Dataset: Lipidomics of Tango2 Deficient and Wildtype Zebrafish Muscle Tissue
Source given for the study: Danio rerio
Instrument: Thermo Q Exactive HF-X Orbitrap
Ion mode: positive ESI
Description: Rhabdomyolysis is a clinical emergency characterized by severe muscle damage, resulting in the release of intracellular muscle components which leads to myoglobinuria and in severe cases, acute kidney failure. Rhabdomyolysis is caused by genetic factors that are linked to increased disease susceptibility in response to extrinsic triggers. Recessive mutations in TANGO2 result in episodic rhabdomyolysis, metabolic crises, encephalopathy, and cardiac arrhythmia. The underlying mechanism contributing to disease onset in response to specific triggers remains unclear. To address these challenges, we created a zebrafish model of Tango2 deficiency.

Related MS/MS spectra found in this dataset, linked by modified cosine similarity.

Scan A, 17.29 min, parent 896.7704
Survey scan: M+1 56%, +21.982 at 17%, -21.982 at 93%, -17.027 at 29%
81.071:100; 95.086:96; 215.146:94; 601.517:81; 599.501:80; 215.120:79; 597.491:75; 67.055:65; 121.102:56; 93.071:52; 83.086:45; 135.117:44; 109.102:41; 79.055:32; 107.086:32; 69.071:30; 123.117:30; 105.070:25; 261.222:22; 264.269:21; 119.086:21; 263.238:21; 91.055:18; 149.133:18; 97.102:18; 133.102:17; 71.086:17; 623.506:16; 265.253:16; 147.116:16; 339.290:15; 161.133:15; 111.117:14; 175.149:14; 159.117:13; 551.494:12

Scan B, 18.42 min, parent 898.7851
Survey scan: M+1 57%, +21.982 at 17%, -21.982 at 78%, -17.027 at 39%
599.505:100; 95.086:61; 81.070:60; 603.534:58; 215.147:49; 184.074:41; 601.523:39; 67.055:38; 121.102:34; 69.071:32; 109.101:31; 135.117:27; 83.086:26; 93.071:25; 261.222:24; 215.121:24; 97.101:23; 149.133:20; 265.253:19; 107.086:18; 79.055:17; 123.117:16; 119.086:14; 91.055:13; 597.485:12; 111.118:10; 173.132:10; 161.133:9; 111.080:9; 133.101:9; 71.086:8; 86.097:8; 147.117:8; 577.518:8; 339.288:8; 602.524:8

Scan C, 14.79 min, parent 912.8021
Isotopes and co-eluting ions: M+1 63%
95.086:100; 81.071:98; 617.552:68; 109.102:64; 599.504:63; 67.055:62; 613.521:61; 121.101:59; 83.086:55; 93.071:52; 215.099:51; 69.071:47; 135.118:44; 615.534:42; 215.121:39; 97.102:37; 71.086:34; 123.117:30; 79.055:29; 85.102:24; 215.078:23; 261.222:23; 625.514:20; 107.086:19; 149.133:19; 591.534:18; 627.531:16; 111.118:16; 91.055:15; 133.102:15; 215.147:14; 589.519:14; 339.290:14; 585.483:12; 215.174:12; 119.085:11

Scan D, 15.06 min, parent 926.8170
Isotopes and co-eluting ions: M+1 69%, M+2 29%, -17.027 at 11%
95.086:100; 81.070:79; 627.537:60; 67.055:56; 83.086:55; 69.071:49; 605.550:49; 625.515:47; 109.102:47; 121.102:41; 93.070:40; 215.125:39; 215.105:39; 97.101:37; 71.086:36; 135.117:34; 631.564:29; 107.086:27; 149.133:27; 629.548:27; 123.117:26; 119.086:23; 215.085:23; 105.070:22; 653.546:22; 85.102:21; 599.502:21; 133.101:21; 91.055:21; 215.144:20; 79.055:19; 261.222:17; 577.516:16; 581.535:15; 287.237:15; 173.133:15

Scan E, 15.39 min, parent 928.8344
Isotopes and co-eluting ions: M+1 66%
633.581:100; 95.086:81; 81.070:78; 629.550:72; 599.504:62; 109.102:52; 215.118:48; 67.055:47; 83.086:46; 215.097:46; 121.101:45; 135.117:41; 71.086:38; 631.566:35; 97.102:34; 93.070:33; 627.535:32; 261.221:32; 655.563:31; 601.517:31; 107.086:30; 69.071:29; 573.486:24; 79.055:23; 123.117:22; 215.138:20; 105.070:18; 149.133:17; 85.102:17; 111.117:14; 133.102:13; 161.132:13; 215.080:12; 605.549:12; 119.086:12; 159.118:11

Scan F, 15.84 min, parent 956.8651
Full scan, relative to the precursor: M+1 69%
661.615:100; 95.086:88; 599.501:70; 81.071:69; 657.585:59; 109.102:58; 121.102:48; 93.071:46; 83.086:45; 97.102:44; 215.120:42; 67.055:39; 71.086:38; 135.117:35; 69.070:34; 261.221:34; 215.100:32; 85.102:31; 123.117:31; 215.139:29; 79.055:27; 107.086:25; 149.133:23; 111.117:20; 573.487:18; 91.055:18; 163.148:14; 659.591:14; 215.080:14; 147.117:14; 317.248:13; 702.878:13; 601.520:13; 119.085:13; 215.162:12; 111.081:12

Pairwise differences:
B - A: 2.015 (+H2)
D - B: 28.032 (+C2H4)
D - C: 14.015 (+CH2)
E - C: 16.032 (+CH4)
F - C: 44.063 (+C3H8)

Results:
A: Peaks explained: 597.491 C39H65O4+, 121.102 C9H13+, 95.086 C7H11+, 93.071 C7H9+, 81.071 C6H9+, 67.055 C5H7+. Ion C57H102NO6+, likely [M+NH4]+ of C57H98O6; structure open. Likely class: Glycerolipids. Estimated probability 0.96.
B: Level 3: TG 54:5 | C57H100O6 | [M+NH4]+.
D: triacylglycerol; TG 56:5; C59H104O6; [M+NH4]+.
C: Main product ions: 617.552 C40H73O4+, 109.102 C8H13+, 95.086 C7H11+, 81.071 C6H9+. Level 3: TG 55:5 | C58H102O6 | [M+NH4]+.
E: Assigned ions: 633.581 C41H77O4+, 95.086 C7H11+, 81.070 C6H9+. Level 3: TG 56:4 | C59H106O6 | [M+NH4]+.
F: Assigned ions: 661.615 C43H81O4+, 95.086 C7H11+. Ion C61H114NO6+, likely [M+NH4]+ of C61H110O6; structure open. Likely class: Glycerolipids. Estimated probability 0.97.
